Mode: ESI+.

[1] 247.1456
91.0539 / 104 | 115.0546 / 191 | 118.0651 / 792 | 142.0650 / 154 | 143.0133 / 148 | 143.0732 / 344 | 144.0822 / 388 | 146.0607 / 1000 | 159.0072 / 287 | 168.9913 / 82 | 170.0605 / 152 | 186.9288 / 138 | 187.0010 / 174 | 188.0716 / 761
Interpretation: Ion formula C14H19N2O2+; adduct and structure open. Confidence 1.00. Retention time: 111 s.

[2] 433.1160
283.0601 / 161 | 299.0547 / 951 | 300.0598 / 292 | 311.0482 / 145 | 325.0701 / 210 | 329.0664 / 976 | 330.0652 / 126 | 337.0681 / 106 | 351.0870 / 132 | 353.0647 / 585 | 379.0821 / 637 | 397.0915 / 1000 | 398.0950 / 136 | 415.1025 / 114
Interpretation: Ion formula C21H21O10+; adduct and structure open. Confidence 1.00. Retention time: 150 s.

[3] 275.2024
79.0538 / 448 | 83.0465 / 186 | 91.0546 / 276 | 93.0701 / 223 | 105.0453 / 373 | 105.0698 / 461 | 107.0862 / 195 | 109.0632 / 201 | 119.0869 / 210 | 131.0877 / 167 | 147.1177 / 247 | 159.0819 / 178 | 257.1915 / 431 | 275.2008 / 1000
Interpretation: Ion formula C18H27O2+; adduct and structure open. Confidence 1.00. Retention time: 221 s.
Possible structures (probability): Nandrolone, CC12CCC3C4CCC(=O)C=C4CCC3C1CCC2O as [M+H]+, p=0.30; CC(=O)C=CC=C(C)C=CC12OC1(C)CCCC2(C)C as [M+H]+, p=0.06; FA 18:4+1O, CCC=CCC1C(=O)C=CC1CCCCCCCC(=O)O as [M+H-H2O]+, p=0.04; something else, p=0.60

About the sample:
MS platform: Maxis II HD Bruker q-TOF
Preparation in this study: Pooled natural product standards from 96-well plates; single LC method for both polarities; Maxis II HD Bruker q-TOF, positive ESI, data-dependent MS/MS.
Run type: standard
Project: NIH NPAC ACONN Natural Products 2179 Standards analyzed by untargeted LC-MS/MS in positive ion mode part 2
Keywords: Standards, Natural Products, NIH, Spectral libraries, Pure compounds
